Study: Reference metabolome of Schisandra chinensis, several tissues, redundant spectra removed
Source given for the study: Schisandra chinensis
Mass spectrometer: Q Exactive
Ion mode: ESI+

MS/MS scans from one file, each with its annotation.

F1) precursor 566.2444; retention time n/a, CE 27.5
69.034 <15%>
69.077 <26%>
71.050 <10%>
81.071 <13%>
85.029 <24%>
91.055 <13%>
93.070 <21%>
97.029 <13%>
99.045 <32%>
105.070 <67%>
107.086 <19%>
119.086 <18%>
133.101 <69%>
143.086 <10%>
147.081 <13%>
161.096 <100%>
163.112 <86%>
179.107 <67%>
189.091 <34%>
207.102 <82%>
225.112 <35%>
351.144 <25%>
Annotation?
Assigned ions: 207.102 C12H15O3+, 179.107 C11H15O2+, 163.112 C11H15O+, 161.096 C11H13O+, 133.101 C10H13+, 105.070 C8H9+. Likely formula C24H36O14 ([M+NH4]+, ion C24H40NO14+). (p = 0.95)

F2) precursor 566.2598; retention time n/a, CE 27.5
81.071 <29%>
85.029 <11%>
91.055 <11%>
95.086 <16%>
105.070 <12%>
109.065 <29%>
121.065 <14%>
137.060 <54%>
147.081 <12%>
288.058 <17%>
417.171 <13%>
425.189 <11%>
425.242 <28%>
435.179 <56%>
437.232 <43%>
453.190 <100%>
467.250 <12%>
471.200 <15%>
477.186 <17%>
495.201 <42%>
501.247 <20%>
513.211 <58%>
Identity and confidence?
Ion formula C28H40NO11+; adduct and structure open. (p = 0.91)

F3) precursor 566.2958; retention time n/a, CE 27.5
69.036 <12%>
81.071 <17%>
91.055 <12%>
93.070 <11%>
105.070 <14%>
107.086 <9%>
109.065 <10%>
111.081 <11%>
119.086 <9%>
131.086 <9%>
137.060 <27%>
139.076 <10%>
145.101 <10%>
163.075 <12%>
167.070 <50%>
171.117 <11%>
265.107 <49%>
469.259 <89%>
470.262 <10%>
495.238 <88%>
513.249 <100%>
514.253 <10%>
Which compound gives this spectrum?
Likely formula C29H40O10 ([M+NH4]+, ion C29H44NO10+). (p = 0.97)

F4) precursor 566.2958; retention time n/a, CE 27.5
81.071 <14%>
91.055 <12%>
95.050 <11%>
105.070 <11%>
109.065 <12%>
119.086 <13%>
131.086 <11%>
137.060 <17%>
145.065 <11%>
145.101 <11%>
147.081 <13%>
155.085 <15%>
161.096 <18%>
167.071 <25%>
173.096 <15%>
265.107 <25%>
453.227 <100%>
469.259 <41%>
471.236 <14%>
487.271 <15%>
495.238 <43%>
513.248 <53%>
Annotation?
Fragment formulas: 513.248 C29H37O8+, 453.227 C27H33O6+. Likely formula C29H40O10 ([M+NH4]+, ion C29H44NO10+). (p = 0.97)

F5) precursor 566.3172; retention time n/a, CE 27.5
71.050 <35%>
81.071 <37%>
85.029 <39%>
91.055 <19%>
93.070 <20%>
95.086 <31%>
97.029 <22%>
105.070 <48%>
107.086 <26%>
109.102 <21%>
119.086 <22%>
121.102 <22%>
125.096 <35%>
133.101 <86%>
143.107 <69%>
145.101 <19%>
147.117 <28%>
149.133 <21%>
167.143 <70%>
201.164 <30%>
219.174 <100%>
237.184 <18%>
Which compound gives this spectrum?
Fragment formulas: 219.174 C15H23O+, 167.143 C11H19O+, 143.107 C8H15O2+, 133.101 C10H13+, 105.070 C8H9+, 85.029 C4H5O2+. Likely formula C26H44O12 ([M+NH4]+, ion C26H48NO12+). (p = 0.99)

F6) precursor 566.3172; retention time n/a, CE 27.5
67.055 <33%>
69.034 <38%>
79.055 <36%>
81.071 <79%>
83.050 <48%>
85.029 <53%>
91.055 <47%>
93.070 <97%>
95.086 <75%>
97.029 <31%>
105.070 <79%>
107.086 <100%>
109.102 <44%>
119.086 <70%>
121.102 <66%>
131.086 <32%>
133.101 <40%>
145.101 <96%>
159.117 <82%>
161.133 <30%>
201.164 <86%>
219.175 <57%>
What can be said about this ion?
Fragment formulas: 201.164 C15H21+, 145.101 C11H13+, 107.086 C8H11+, 93.070 C7H9+. Likely formula C26H44O12 ([M+NH4]+, ion C26H48NO12+). (p = 0.99)

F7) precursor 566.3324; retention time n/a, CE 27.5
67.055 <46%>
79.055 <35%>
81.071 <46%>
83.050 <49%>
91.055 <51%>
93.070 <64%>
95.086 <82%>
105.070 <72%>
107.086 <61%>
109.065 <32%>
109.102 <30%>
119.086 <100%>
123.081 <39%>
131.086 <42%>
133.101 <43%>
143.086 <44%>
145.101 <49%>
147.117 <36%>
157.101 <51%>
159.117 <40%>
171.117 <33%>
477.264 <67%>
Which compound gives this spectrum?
Peaks explained: 119.086 C9H11+, 95.086 C7H11+. Best ion formula, uncertain: C30H48NO9+. (p = 0.76)

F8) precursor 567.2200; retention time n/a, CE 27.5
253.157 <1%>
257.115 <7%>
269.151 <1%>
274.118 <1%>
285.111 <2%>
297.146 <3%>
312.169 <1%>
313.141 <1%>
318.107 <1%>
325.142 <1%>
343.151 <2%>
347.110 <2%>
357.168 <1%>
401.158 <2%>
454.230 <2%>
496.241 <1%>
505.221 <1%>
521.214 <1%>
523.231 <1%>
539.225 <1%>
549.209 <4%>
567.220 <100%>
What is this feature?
Peaks explained: 549.209 C29H34NaO9+, 297.146 C17H22NaO3+, 257.115 C14H18NaO3+. Likely formula C29H36O10 ([M+Na]+, ion C29H36NaO10+). (p = 0.99)

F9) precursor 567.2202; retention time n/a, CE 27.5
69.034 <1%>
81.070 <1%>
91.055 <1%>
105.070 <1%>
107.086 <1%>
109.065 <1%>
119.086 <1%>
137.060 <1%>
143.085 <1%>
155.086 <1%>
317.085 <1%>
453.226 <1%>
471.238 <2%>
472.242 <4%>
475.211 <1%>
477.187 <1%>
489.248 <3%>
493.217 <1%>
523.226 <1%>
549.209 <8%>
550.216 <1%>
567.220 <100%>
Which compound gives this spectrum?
Peaks explained: 549.209 C29H34NaO9+, 471.238 C27H35O7+, 453.226 C25H34NaO6+, 317.085 C11H18NaO9+, 109.065 C7H9O+, 69.034 C4H5O+. Likely formula C29H36O10 ([M+Na]+, ion C29H36NaO10+). (p = 0.99)

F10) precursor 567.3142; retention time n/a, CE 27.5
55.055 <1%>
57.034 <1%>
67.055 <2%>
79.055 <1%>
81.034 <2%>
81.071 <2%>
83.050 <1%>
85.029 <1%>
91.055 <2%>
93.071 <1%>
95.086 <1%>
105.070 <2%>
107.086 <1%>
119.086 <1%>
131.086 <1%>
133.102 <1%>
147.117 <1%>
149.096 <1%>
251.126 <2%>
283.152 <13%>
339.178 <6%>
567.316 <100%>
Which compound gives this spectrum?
Fragment formulas: 339.178 C16H28NaO6+, 283.152 C13H24NaO5+, 81.071 C6H9+, 81.034 C5H5O+. Likely formula C28H48O10 ([M+Na]+, ion C28H48NaO10+). (p = 0.94)

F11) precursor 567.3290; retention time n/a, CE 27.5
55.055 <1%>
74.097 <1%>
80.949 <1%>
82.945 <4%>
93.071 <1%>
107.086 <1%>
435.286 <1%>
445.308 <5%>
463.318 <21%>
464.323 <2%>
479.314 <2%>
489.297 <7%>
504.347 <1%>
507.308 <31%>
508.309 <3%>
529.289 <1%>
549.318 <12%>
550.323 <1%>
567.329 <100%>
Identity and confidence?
Fragment formulas: 507.308 C30H44NaO5+, 479.314 C29H44NaO4+, 463.318 C29H44NaO3+, 445.308 C29H42NaO2+. Likely formula C32H48O7 ([M+Na]+, ion C32H48NaO7+). (p = 0.99)

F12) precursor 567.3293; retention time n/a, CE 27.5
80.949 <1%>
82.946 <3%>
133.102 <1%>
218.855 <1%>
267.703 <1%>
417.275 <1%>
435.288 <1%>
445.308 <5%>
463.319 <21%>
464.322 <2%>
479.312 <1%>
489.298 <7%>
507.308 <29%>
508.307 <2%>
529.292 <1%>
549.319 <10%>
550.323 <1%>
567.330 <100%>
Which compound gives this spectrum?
Likely formula C32H48O7 ([M+Na]+, ion C32H48NaO7+). (p = 0.99)

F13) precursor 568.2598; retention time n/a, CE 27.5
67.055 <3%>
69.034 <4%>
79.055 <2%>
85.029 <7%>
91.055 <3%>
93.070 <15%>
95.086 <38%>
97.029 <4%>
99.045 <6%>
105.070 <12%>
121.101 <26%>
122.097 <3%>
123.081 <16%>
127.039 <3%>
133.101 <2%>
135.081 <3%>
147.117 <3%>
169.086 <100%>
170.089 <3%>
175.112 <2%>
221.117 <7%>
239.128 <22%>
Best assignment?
Fragment formulas: 239.128 C13H19O4+, 169.086 C9H13O3+, 121.101 C9H13+, 95.086 C7H11+. Best ion formula, uncertain: C24H42NO14+. (p = 0.58)

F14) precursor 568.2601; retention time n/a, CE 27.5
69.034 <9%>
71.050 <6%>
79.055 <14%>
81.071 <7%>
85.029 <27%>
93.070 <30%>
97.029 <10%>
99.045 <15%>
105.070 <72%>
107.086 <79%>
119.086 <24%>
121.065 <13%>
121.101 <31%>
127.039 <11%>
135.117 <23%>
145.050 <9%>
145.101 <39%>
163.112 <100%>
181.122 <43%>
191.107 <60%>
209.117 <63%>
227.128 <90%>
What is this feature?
Main product ions: 227.128 C12H19O4+, 163.112 C11H15O+. Likely formula C24H38O14 ([M+NH4]+, ion C24H42NO14+). (p = 0.97)

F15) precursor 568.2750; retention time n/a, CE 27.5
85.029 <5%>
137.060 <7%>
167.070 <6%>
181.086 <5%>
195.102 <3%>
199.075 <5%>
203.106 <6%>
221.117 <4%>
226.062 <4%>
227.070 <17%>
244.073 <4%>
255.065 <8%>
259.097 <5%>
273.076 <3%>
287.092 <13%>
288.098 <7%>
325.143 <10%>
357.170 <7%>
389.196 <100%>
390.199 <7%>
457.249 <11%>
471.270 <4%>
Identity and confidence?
Fragments: 389.196 C22H29O6+, 287.092 C16H15O5+, 255.065 C15H11O4+, 227.070 C14H11O3+. Likely formula C28H38O11 ([M+NH4]+, ion C28H42NO11+). (p = 0.98)

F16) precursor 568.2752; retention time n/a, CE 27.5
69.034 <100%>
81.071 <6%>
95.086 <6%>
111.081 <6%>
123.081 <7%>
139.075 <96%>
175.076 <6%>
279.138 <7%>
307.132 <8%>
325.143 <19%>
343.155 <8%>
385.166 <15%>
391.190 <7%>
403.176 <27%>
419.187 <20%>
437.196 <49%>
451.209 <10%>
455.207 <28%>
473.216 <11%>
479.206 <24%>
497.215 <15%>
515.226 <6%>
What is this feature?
Main product ions: 139.075 C8H11O2+, 69.034 C4H5O+. Likely formula C28H38O11 ([M+NH4]+, ion C28H42NO11+). (p = 0.96)

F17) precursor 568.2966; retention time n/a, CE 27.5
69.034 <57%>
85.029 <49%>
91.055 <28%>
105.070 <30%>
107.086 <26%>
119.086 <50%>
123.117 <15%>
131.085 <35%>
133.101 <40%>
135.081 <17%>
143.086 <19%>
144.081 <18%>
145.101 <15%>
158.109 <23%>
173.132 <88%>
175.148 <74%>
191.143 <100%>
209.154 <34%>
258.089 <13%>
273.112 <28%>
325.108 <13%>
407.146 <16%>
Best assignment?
Fragments: 191.143 C13H19O+, 175.148 C13H19+, 173.132 C13H17+. Likely formula C25H42O13 ([M+NH4]+, ion C25H46NO13+). (p = 0.96)

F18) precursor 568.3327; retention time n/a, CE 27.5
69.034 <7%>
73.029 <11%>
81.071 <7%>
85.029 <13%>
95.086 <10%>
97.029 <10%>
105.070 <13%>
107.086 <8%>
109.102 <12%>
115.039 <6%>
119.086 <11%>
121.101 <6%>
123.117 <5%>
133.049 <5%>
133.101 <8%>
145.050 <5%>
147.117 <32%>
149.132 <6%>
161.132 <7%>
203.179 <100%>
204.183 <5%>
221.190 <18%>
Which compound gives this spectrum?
Fragments: 221.190 C15H25O+, 203.179 C15H23+, 147.117 C11H15+, 105.070 C8H9+. Likely formula C26H46O12 ([M+NH4]+, ion C26H50NO12+). (p = 0.94)

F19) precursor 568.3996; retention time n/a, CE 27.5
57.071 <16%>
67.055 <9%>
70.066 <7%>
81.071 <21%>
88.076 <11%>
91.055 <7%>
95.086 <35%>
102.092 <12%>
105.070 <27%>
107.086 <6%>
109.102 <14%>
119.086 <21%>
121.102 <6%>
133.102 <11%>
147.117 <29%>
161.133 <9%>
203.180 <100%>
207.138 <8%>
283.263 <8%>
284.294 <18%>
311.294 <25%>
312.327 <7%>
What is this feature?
Assigned ions: 203.180 C15H23+, 147.117 C11H15+, 119.086 C9H11+, 105.070 C8H9+, 95.086 C7H11+, 81.071 C6H9+. Likely formula C35H50O5 ([M+NH4]+, ion C35H54NO5+). Class: Prenol lipids. (p = 0.96)

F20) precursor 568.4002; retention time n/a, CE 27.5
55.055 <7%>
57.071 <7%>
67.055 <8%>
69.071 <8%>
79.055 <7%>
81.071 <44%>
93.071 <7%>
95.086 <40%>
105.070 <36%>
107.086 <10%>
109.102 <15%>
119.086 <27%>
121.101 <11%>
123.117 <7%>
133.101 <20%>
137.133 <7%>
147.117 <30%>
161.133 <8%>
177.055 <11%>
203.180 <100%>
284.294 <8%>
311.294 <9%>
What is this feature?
Peaks explained: 203.180 C15H23+, 81.071 C6H9+. Likely formula C35H50O5 ([M+NH4]+, ion C35H54NO5+). Class: Prenol lipids. (p = 0.97)
